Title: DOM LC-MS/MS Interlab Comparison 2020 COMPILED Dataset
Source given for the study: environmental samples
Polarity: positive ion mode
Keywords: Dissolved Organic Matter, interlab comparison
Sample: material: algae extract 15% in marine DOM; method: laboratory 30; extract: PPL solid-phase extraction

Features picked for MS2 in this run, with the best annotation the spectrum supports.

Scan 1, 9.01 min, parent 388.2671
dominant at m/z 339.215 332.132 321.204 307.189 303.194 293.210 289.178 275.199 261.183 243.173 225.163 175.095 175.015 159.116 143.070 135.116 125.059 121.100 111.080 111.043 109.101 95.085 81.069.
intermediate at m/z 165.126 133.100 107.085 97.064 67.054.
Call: C20H38NO6+; most likely C20H34O6 as [M+NH4]+. No structure assigned. Estimated probability 0.98.
Peak assignments: m/z 339.215 C19H31O5+ loss of CH7NO; m/z 321.204 C19H29O4+ loss of CH9NO2; m/z 307.189 C18H27O4+ loss of C2H11NO2; m/z 303.194 C19H27O3+ loss of CH11NO3; m/z 293.210 C18H29O3+ loss of C2H9NO3; m/z 289.178 C18H25O3+ loss of C2H13NO3; m/z 275.199 C18H27O2+ loss of C2H11NO4; m/z 261.183 C17H25O2+ loss of C3H13NO4; m/z 243.173 C17H23O+ loss of C3H15NO5; m/z 225.163 C17H21+ loss of C3H17NO6; m/z 175.095 C8H15O4+; m/z 165.126 C11H17O+; m/z 159.116 C12H15+; m/z 143.070 C7H11O3+; m/z 135.116 C10H15+; m/z 133.100 C10H13+; m/z 125.059 C7H9O2+; m/z 121.100 C9H13+; m/z 111.080 C7H11O+; m/z 111.043 C6H7O2+; m/z 109.101 C8H13+; m/z 107.085 C8H11+; m/z 97.064 C6H9O+; m/z 95.085 C7H11+; m/z 81.069 C6H9+; m/z 67.054 C5H7+

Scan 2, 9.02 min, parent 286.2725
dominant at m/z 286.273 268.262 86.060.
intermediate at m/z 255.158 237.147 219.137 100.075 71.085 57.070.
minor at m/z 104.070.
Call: C17H36NO2+; most likely C17H35NO2 as [M+H]+. No structure assigned. Estimated probability 0.86.
Peak assignments: m/z 286.273 C17H36NO2+ (precursor); m/z 268.262 C17H34NO+ loss of H2O; m/z 104.070 C4H10NO2+ loss of C13H26; m/z 100.075 C5H10NO+ loss of C12H26O; m/z 86.060 C4H8NO+; m/z 71.085 C5H11+; m/z 57.070 C4H9+

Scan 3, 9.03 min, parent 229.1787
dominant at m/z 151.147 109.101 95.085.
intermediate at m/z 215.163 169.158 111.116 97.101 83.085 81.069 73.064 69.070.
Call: C13H25O3+; most likely C13H24O3 as [M+H]+. No structure assigned. Estimated probability 0.97.
Peak assignments: m/z 215.163 C12H23O3+ loss of CH2; m/z 169.158 C11H21O+ loss of C2H4O2; m/z 151.147 C11H19+ loss of C2H6O3; m/z 111.116 C8H15+ loss of C5H10O3; m/z 109.101 C8H13+ loss of C5H12O3; m/z 97.101 C7H13+ loss of C6H12O3; m/z 95.085 C7H11+ loss of C6H14O3; m/z 83.085 C6H11+ loss of C7H14O3; m/z 81.069 C6H9+ loss of C7H16O3; m/z 73.064 C4H9O+ loss of C9H16O2; m/z 69.070 C5H9+ loss of C8H16O3

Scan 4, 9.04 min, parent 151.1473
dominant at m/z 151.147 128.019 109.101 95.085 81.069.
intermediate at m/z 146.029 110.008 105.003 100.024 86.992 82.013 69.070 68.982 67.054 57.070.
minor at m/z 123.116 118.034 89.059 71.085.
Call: The ion is C11H19+. Estimated probability 1.00.
Peak assignments: m/z 151.147 C11H19+ (precursor); m/z 123.116 C9H15+ loss of C2H4; m/z 109.101 C8H13+ loss of C3H6; m/z 95.085 C7H11+ loss of C4H8; m/z 81.069 C6H9+ loss of C5H10; m/z 71.085 C5H11+ loss of C6H8; m/z 69.070 C5H9+ loss of C6H10; m/z 67.054 C5H7+ loss of C6H12; m/z 57.070 C4H9+ loss of C7H10

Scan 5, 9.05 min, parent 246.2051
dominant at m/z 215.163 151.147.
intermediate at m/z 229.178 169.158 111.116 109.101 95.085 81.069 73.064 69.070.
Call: The ion is C13H28NO3+. Estimated probability 1.00.
Peak assignments: m/z 229.178 C13H25O3+ loss of NH3; m/z 215.163 C12H23O3+ loss of CH5N; m/z 169.158 C11H21O+ loss of C2H7NO2; m/z 151.147 C11H19+ loss of C2H9NO3; m/z 111.116 C8H15+ loss of C5H13NO3; m/z 109.101 C8H13+ loss of C5H15NO3; m/z 95.085 C7H11+ loss of C6H17NO3; m/z 81.069 C6H9+ loss of C7H19NO3; m/z 73.064 C4H9O+ loss of C9H19NO2; m/z 69.070 C5H9+ loss of C8H19NO3

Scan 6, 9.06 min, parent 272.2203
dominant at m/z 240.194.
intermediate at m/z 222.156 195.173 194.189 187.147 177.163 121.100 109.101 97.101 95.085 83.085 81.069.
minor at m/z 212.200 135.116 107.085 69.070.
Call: C15H30NO3+; most likely C15H29NO3 as [M+H]+. No structure assigned. Estimated probability 0.98.
Peak assignments: m/z 240.194 C14H26NO2+ loss of CH4O; m/z 212.200 C13H26NO+ loss of C2H4O2; m/z 195.173 C13H23O+ loss of C2H7NO2; m/z 194.189 C13H24N+ loss of C2H6O3; m/z 187.147 C14H19+ loss of CH11NO3; m/z 177.163 C13H21+ loss of C2H9NO3; m/z 135.116 C10H15+ loss of C5H15NO3; m/z 121.100 C9H13+ loss of C6H17NO3; m/z 109.101 C8H13+ loss of C7H17NO3; m/z 107.085 C8H11+ loss of C7H19NO3; m/z 97.101 C7H13+ loss of C8H17NO3; m/z 95.085 C7H11+ loss of C8H19NO3; m/z 83.085 C6H11+ loss of C9H19NO3; m/z 81.069 C6H9+ loss of C9H21NO3; m/z 69.070 C5H9+

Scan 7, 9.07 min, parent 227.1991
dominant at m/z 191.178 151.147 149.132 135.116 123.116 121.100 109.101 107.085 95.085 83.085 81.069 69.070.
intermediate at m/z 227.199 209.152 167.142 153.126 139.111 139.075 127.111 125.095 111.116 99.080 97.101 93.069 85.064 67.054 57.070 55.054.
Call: C14H27O2+; most likely C14H26O2 as [M+H]+. No structure assigned. Estimated probability 0.95.
Peak assignments: m/z 227.199 C14H27O2+ (precursor); m/z 191.178 C14H23+ loss of 2 H2O; m/z 167.142 C11H19O+ loss of C3H8O; m/z 153.126 C10H17O+ loss of C4H10O; m/z 151.147 C11H19+ loss of C3H8O2; m/z 149.132 C11H17+ loss of C3H10O2; m/z 139.111 C9H15O+ loss of C5H12O; m/z 127.111 C8H15O+ loss of C6H12O; m/z 125.095 C8H13O+ loss of C6H14O; m/z 123.116 C9H15+ loss of C5H12O2; m/z 121.100 C9H13+ loss of C5H14O2; m/z 111.116 C8H15+ loss of C6H12O2; m/z 109.101 C8H13+ loss of C6H14O2; m/z 107.085 C8H11+ loss of C6H16O2; m/z 99.080 C6H11O+ loss of C8H16O; m/z 97.101 C7H13+ loss of C7H14O2; m/z 95.085 C7H11+ loss of C7H16O2; m/z 93.069 C7H9+ loss of C7H18O2; m/z 85.064 C5H9O+ loss of C9H18O; m/z 83.085 C6H11+ loss of C8H16O2; m/z 81.069 C6H9+ loss of C8H18O2; m/z 69.070 C5H9+ loss of C9H18O2; m/z 67.054 C5H7+ loss of C9H20O2; m/z 57.070 C4H9+ loss of C10H18O2; m/z 55.054 C4H7+ loss of C10H20O2

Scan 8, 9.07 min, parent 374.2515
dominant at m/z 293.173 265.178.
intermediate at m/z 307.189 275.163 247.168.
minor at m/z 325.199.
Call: C19H36NO6+; most likely C19H32O6 as [M+NH4]+. No structure assigned. Estimated probability 0.98.
Peak assignments: m/z 325.199 C18H29O5+ loss of CH7NO; m/z 307.189 C18H27O4+ loss of CH9NO2; m/z 293.173 C17H25O4+ loss of C2H11NO2; m/z 275.163 C17H23O3+ loss of C2H13NO3; m/z 265.178 C16H25O3+ loss of C3H11NO3; m/z 247.168 C16H23O2+ loss of C3H13NO4

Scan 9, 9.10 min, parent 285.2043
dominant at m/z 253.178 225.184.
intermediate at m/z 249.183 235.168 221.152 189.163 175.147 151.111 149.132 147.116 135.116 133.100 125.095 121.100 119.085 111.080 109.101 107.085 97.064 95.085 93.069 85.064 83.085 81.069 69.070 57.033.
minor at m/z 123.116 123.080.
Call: C16H29O4+; most likely C16H28O4 as [M+H]+. No structure assigned. Estimated probability 0.93.
Peak assignments: m/z 253.178 C15H25O3+ loss of CH4O; m/z 249.183 C16H25O2+ loss of 2 H2O; m/z 235.168 C15H23O2+ loss of CH6O2; m/z 225.184 C14H25O2+ loss of C2H4O2; m/z 221.152 C14H21O2+ loss of C2H8O2; m/z 189.163 C14H21+ loss of C2H8O4; m/z 175.147 C13H19+ loss of C3H10O4; m/z 151.111 C10H15O+ loss of C6H14O3; m/z 149.132 C11H17+ loss of C5H12O4; m/z 147.116 C11H15+ loss of C5H14O4; m/z 135.116 C10H15+ loss of C6H14O4; m/z 133.100 C10H13+ loss of C6H16O4; m/z 125.095 C8H13O+ loss of C8H16O3; m/z 123.116 C9H15+ loss of C7H14O4; m/z 123.080 C8H11O+ loss of C8H18O3; m/z 121.100 C9H13+ loss of C7H16O4; m/z 119.085 C9H11+ loss of C7H18O4; m/z 111.080 C7H11O+ loss of C9H18O3; m/z 109.101 C8H13+ loss of C8H16O4; m/z 107.085 C8H11+ loss of C8H18O4; m/z 97.064 C6H9O+ loss of C10H20O3; m/z 95.085 C7H11+ loss of C9H18O4; m/z 93.069 C7H9+ loss of C9H20O4; m/z 85.064 C5H9O+; m/z 83.085 C6H11+; m/z 81.069 C6H9+; m/z 69.070 C5H9+; m/z 57.033 C3H5O+

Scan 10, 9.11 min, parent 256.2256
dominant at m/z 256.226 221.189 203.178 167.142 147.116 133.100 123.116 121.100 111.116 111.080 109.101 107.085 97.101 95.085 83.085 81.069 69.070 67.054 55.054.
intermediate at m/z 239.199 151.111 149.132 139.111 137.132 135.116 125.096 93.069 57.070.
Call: The ion is C15H30NO2+. Estimated probability 1.00.
Peak assignments: m/z 256.226 C15H30NO2+ (precursor); m/z 239.199 C15H27O2+ loss of NH3; m/z 221.189 C15H25O+ loss of H2O + NH3; m/z 203.178 C15H23+ loss of 2 H2O + NH3; m/z 167.142 C11H19O+ loss of C4H11NO; m/z 139.111 C9H15O+ loss of C6H15NO; m/z 137.132 C10H17+ loss of C5H13NO2; m/z 135.116 C10H15+ loss of C5H15NO2; m/z 133.100 C10H13+ loss of C5H17NO2; m/z 125.096 C8H13O+ loss of C7H17NO; m/z 123.116 C9H15+ loss of C6H15NO2; m/z 121.100 C9H13+ loss of C6H17NO2; m/z 111.116 C8H15+ loss of C7H15NO2; m/z 111.080 C7H11O+ loss of C8H19NO; m/z 109.101 C8H13+ loss of C7H17NO2; m/z 107.085 C8H11+ loss of C7H19NO2; m/z 97.101 C7H13+ loss of C8H17NO2; m/z 95.085 C7H11+ loss of C8H19NO2; m/z 93.069 C7H9+ loss of C8H21NO2; m/z 83.085 C6H11+ loss of C9H19NO2; m/z 81.069 C6H9+ loss of C9H21NO2; m/z 69.070 C5H9+ loss of C10H21NO2; m/z 67.054 C5H7+ loss of C10H23NO2; m/z 57.070 C4H9+ loss of C11H21NO2; m/z 55.054 C4H7+

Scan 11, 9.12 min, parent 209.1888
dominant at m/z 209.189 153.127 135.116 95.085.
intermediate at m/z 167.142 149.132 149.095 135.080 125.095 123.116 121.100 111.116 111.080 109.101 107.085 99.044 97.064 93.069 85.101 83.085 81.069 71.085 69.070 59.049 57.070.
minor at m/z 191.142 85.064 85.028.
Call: The ion is C14H25O+. Estimated probability 1.00.
Peak assignments: m/z 209.189 C14H25O+ (precursor); m/z 167.142 C11H19O+ loss of C3H6; m/z 153.127 C10H17O+ loss of C4H8; m/z 149.132 C11H17+ loss of C3H8O; m/z 135.116 C10H15+ loss of C4H10O; m/z 125.095 C8H13O+ loss of C6H12; m/z 123.116 C9H15+ loss of C5H10O; m/z 121.100 C9H13+ loss of C5H12O; m/z 111.116 C8H15+ loss of C6H10O; m/z 111.080 C7H11O+ loss of C7H14; m/z 109.101 C8H13+ loss of C6H12O; m/z 107.085 C8H11+ loss of C6H14O; m/z 97.064 C6H9O+ loss of C8H16; m/z 95.085 C7H11+ loss of C7H14O; m/z 93.069 C7H9+ loss of C7H16O; m/z 85.101 C6H13+ loss of C8H12O; m/z 85.064 C5H9O+ loss of C9H16; m/z 83.085 C6H11+ loss of C8H14O; m/z 81.069 C6H9+ loss of C8H16O; m/z 71.085 C5H11+ loss of C9H14O; m/z 69.070 C5H9+ loss of C9H16O; m/z 59.049 C3H7O+ loss of C11H18; m/z 57.070 C4H9+ loss of C10H16O

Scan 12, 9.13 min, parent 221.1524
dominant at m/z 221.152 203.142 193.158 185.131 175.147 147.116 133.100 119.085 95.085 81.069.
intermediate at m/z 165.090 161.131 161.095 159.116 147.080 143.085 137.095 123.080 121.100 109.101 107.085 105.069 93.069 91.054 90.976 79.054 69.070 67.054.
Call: The ion is C14H21O2+. Estimated probability 1.00.
Peak assignments: m/z 221.152 C14H21O2+ (precursor); m/z 203.142 C14H19O+ loss of H2O; m/z 193.158 C13H21O+ loss of CO; m/z 185.131 C14H17+ loss of 2 H2O; m/z 175.147 C13H19+ loss of CH2O2; m/z 165.090 C10H13O2+ loss of C4H8; m/z 161.131 C12H17+ loss of C2H4O2; m/z 161.095 C11H13O+ loss of C3H8O; m/z 159.116 C12H15+ loss of C2H6O2; m/z 147.116 C11H15+ loss of C3H6O2; m/z 147.080 C10H11O+ loss of C4H10O; m/z 143.085 C11H11+ loss of C3H10O2; m/z 137.095 C9H13O+ loss of C5H8O; m/z 133.100 C10H13+ loss of C4H8O2; m/z 123.080 C8H11O+ loss of C6H10O; m/z 121.100 C9H13+ loss of C5H8O2; m/z 119.085 C9H11+ loss of C5H10O2; m/z 109.101 C8H13+ loss of C6H8O2; m/z 107.085 C8H11+ loss of C6H10O2; m/z 105.069 C8H9+ loss of C6H12O2; m/z 95.085 C7H11+ loss of C7H10O2; m/z 93.069 C7H9+ loss of C7H12O2; m/z 91.054 C7H7+ loss of C7H14O2; m/z 81.069 C6H9+ loss of C8H12O2; m/z 79.054 C6H7+ loss of C8H14O2; m/z 69.070 C5H9+ loss of C9H12O2; m/z 67.054 C5H7+ loss of C9H14O2

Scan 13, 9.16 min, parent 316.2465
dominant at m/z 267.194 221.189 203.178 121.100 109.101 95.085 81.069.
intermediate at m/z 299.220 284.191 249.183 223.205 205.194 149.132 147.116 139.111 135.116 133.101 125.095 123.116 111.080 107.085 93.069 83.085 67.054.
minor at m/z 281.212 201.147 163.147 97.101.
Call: The ion is C17H34NO4+. Estimated probability 1.00.
Peak assignments: m/z 299.220 C17H31O4+ loss of NH3; m/z 267.194 C16H27O3+ loss of CH7NO; m/z 249.183 C16H25O2+ loss of CH9NO2; m/z 223.205 C15H27O+ loss of C2H7NO3; m/z 221.189 C15H25O+ loss of C2H9NO3; m/z 205.194 C15H25+ loss of C2H9NO4; m/z 203.178 C15H23+ loss of C2H11NO4; m/z 201.147 C11H21O3+ loss of C6H13NO; m/z 163.147 C12H19+ loss of C5H15NO4; m/z 149.132 C11H17+ loss of C6H17NO4; m/z 147.116 C11H15+ loss of C6H19NO4; m/z 139.111 C9H15O+ loss of C8H19NO3; m/z 135.116 C10H15+ loss of C7H19NO4; m/z 133.101 C10H13+ loss of C7H21NO4; m/z 125.095 C8H13O+ loss of C9H21NO3; m/z 123.116 C9H15+ loss of C8H19NO4; m/z 121.100 C9H13+ loss of C8H21NO4; m/z 111.080 C7H11O+; m/z 109.101 C8H13+; m/z 107.085 C8H11+; m/z 97.101 C7H13+; m/z 95.085 C7H11+; m/z 93.069 C7H9+; m/z 83.085 C6H11+; m/z 81.069 C6H9+; m/z 67.054 C5H7+

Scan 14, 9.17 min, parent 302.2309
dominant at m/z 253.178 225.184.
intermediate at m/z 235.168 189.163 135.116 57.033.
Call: The ion is C16H32NO4+. Estimated probability 1.00.
Peak assignments: m/z 253.178 C15H25O3+ loss of CH7NO; m/z 235.168 C15H23O2+ loss of CH9NO2; m/z 225.184 C14H25O2+ loss of C2H7NO2; m/z 189.163 C14H21+ loss of C2H11NO4; m/z 135.116 C10H15+ loss of C6H17NO4; m/z 57.033 C3H5O+

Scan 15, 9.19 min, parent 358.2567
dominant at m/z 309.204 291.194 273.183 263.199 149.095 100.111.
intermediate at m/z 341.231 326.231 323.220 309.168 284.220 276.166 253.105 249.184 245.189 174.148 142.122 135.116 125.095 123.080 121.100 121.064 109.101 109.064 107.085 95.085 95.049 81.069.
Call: The ion is C19H36NO5+. Estimated probability 1.00.
Peak assignments: m/z 326.231 C18H32NO4+ loss of CH4O; m/z 323.220 C19H31O4+ loss of H2O + NH3; m/z 309.204 C18H29O4+ loss of CH7NO; m/z 291.194 C18H27O3+ loss of CH9NO2; m/z 284.220 C16H30NO3+ loss of C3H6O2; m/z 273.183 C18H25O2+ loss of CH11NO3; m/z 263.199 C17H27O2+ loss of C2H9NO3; m/z 249.184 C16H25O2+ loss of C3H11NO3; m/z 245.189 C17H25O+ loss of C2H11NO4; m/z 174.148 C9H20NO2+ loss of C10H16O3; m/z 149.095 C10H13O+; m/z 135.116 C10H15+; m/z 125.095 C8H13O+; m/z 123.080 C8H11O+; m/z 121.100 C9H13+; m/z 121.064 C8H9O+; m/z 109.101 C8H13+; m/z 109.064 C7H9O+; m/z 107.085 C8H11+; m/z 95.085 C7H11+; m/z 95.049 C6H7O+; m/z 81.069 C6H9+

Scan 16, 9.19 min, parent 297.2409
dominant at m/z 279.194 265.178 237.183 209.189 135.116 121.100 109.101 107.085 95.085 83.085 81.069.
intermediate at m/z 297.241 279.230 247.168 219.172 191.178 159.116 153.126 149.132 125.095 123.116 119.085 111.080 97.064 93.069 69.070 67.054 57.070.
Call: The ion is C18H33O3+. Estimated probability 1.00.
Peak assignments: m/z 297.241 C18H33O3+ (precursor); m/z 279.230 C18H31O2+ loss of H2O; m/z 237.183 C15H25O2+ loss of C3H8O; m/z 219.172 C15H23O+ loss of C3H10O2; m/z 209.189 C14H25O+ loss of C4H8O2; m/z 191.178 C14H23+ loss of C4H10O3; m/z 159.116 C12H15+ loss of C6H18O3; m/z 153.126 C10H17O+ loss of C8H16O2; m/z 149.132 C11H17+ loss of C7H16O3; m/z 135.116 C10H15+ loss of C8H18O3; m/z 125.095 C8H13O+ loss of C10H20O2; m/z 123.116 C9H15+ loss of C9H18O3; m/z 121.100 C9H13+ loss of C9H20O3; m/z 119.085 C9H11+ loss of C9H22O3; m/z 111.080 C7H11O+ loss of C11H22O2; m/z 109.101 C8H13+ loss of C10H20O3; m/z 107.085 C8H11+ loss of C10H22O3; m/z 97.064 C6H9O+; m/z 95.085 C7H11+; m/z 93.069 C7H9+; m/z 83.085 C6H11+; m/z 81.069 C6H9+; m/z 69.070 C5H9+; m/z 67.054 C5H7+; m/z 57.070 C4H9+

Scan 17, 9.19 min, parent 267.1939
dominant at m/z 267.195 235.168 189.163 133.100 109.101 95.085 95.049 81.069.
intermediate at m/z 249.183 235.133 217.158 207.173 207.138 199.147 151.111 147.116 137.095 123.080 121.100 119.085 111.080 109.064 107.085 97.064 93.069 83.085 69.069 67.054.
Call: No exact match. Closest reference: Methyl jasmonate, CCC=CCC1C(=O)CCC1CC(=O)OC ([M+H]+ 225.1485), shifted by +42.0470 (+C3H6). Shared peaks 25, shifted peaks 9. That gives C16H26O3 ([M+H]+). The scaffold is a hypothesis. May be an in-source fragment of 13.
Peak assignments: m/z 267.195 C16H27O3+ (precursor); m/z 249.183 C16H25O2+ loss of H2O; m/z 235.168 C15H23O2+ loss of CH4O; m/z 217.158 C15H21O+ loss of CH6O2; m/z 207.173 C14H23O+ loss of C2H4O2; m/z 207.138 C13H19O2+ loss of C3H8O; m/z 189.163 C14H21+ loss of C2H6O3; m/z 151.111 C10H15O+ loss of C6H12O2; m/z 147.116 C11H15+ loss of C5H12O3; m/z 137.095 C9H13O+ loss of C7H14O2; m/z 133.100 C10H13+ loss of C6H14O3; m/z 123.080 C8H11O+ loss of C8H16O2; m/z 121.100 C9H13+ loss of C7H14O3; m/z 119.085 C9H11+ loss of C7H16O3; m/z 111.080 C7H11O+ loss of C9H16O2; m/z 109.101 C8H13+ loss of C8H14O3; m/z 109.064 C7H9O+ loss of C9H18O2; m/z 107.085 C8H11+ loss of C8H16O3; m/z 97.064 C6H9O+ loss of C10H18O2; m/z 95.085 C7H11+ loss of C9H16O3; m/z 95.049 C6H7O+ loss of C10H20O2; m/z 93.069 C7H9+ loss of C9H18O3; m/z 83.085 C6H11+ loss of C10H16O3; m/z 81.069 C6H9+ loss of C10H18O3; m/z 69.069 C5H9+ loss of C11H18O3; m/z 67.054 C5H7+

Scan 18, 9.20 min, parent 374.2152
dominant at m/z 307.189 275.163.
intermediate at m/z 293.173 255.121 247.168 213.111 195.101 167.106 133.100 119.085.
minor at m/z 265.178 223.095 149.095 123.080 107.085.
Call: The ion is C18H32NO7+. Estimated probability 0.91.
Peak assignments: m/z 293.173 C17H25O4+ loss of CH7NO3; m/z 275.163 C17H23O3+ loss of CH9NO4; m/z 265.178 C16H25O3+ loss of C2H7NO4; m/z 255.121 C13H19O5+ loss of C5H13NO2; m/z 247.168 C16H23O2+ loss of C2H9NO5; m/z 213.111 C11H17O4+ loss of C7H15NO3; m/z 195.101 C11H15O3+ loss of C7H17NO4; m/z 167.106 C10H15O2+; m/z 149.095 C10H13O+; m/z 133.100 C10H13+; m/z 123.080 C8H11O+; m/z 119.085 C9H11+; m/z 107.085 C8H11+

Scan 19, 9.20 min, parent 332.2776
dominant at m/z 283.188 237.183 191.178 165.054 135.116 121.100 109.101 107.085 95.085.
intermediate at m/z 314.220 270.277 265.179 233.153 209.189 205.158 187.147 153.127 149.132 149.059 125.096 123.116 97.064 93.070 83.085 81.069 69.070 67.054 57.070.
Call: C18H38NO4+; most likely C18H34O4 as [M+NH4]+. No structure assigned. Estimated probability 0.97.
Peak assignments: m/z 270.277 C17H36NO+ loss of CH2O3; m/z 237.183 C15H25O2+ loss of C3H13NO2; m/z 153.127 C10H17O+ loss of C8H21NO3; m/z 149.132 C11H17+ loss of C7H21NO4; m/z 135.116 C10H15+ loss of C8H23NO4; m/z 125.096 C8H13O+; m/z 123.116 C9H15+; m/z 121.100 C9H13+; m/z 109.101 C8H13+; m/z 107.085 C8H11+; m/z 97.064 C6H9O+; m/z 95.085 C7H11+; m/z 93.070 C7H9+; m/z 83.085 C6H11+; m/z 81.069 C6H9+; m/z 69.070 C5H9+; m/z 67.054 C5H7+; m/z 57.070 C4H9+

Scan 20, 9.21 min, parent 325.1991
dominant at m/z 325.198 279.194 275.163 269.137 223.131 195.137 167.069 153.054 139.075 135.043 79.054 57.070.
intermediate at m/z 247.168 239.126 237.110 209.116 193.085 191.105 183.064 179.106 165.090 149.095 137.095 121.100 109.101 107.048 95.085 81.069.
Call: The ion is C18H29O5+. Estimated probability 0.99.
Peak assignments: m/z 325.198 C18H29O5+ (precursor); m/z 279.194 C17H27O3+ loss of CH2O2; m/z 275.163 C17H23O3+ loss of CH6O2; m/z 269.137 C14H21O5+ loss of C4H8; m/z 247.168 C16H23O2+ loss of C2H6O3; m/z 239.126 C13H19O4+ loss of C5H10O; m/z 237.110 C13H17O4+ loss of C5H12O; m/z 223.131 C13H19O3+ loss of C5H10O2; m/z 209.116 C12H17O3+ loss of C6H12O2; m/z 195.137 C12H19O2+ loss of C6H10O3; m/z 193.085 C11H13O3+ loss of C7H16O2; m/z 191.105 C12H15O2+ loss of C6H14O3; m/z 183.064 C9H11O4+ loss of C9H18O; m/z 179.106 C11H15O2+ loss of C7H14O3; m/z 167.069 C9H11O3+ loss of C9H18O2; m/z 165.090 C10H13O2+ loss of C8H16O3; m/z 153.054 C8H9O3+ loss of C10H20O2; m/z 149.095 C10H13O+ loss of C8H16O4; m/z 139.075 C8H11O2+ loss of C10H18O3; m/z 137.095 C9H13O+ loss of C9H16O4; m/z 135.043 C8H7O2+ loss of C10H22O3; m/z 121.100 C9H13+; m/z 109.101 C8H13+; m/z 107.048 C7H7O+; m/z 95.085 C7H11+; m/z 81.069 C6H9+; m/z 79.054 C6H7+; m/z 57.070 C4H9+

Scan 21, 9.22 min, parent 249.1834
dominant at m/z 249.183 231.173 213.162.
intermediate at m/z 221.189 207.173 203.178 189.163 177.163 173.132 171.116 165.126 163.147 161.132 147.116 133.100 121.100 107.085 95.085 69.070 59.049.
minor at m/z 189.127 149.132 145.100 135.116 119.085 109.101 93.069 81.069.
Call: The ion is C16H25O2+. Estimated probability 1.00. Co-elutes with 15, which gives this ion as a fragment: possibly formed in the source.
Peak assignments: m/z 249.183 C16H25O2+ (precursor); m/z 231.173 C16H23O+ loss of H2O; m/z 221.189 C15H25O+ loss of CO; m/z 213.162 C16H21+ loss of 2 H2O; m/z 207.173 C14H23O+ loss of C2H2O; m/z 203.178 C15H23+ loss of CH2O2; m/z 189.163 C14H21+ loss of C2H4O2; m/z 189.127 C13H17O+ loss of C3H8O; m/z 177.163 C13H21+ loss of C3H4O2; m/z 173.132 C13H17+ loss of C3H8O2; m/z 171.116 C13H15+ loss of C3H10O2; m/z 165.126 C11H17O+ loss of C5H8O; m/z 163.147 C12H19+ loss of C4H6O2; m/z 161.132 C12H17+ loss of C4H8O2; m/z 149.132 C11H17+ loss of C5H8O2; m/z 147.116 C11H15+ loss of C5H10O2; m/z 145.100 C11H13+ loss of C5H12O2; m/z 135.116 C10H15+ loss of C6H10O2; m/z 133.100 C10H13+ loss of C6H12O2; m/z 121.100 C9H13+ loss of C7H12O2; m/z 119.085 C9H11+ loss of C7H14O2; m/z 109.101 C8H13+ loss of C8H12O2; m/z 107.085 C8H11+ loss of C8H14O2; m/z 95.085 C7H11+ loss of C9H14O2; m/z 93.069 C7H9+ loss of C9H16O2; m/z 81.069 C6H9+ loss of C10H16O2; m/z 69.070 C5H9+ loss of C11H16O2; m/z 59.049 C3H7O+ loss of C13H18O

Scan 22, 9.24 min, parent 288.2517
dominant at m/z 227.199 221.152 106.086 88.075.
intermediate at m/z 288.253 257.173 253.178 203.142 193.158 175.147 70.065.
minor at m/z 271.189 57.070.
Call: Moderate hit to Lauryl diethanolamide, CCCCCCCCCCCC(=O)N(CCO)CCO; C16H33NO3 as [M+H]+. The formula is firmer than the structure. Chain isomers are possible. Class: Fatty Acyls.
Peak assignments: m/z 288.253 C16H34NO3+ (precursor); m/z 227.199 C14H27O2+ loss of C2H7NO; m/z 106.086 C4H12NO2+ loss of C12H22O; m/z 88.075 C4H10NO+; m/z 70.065 C4H8N+; m/z 57.070 C4H9+
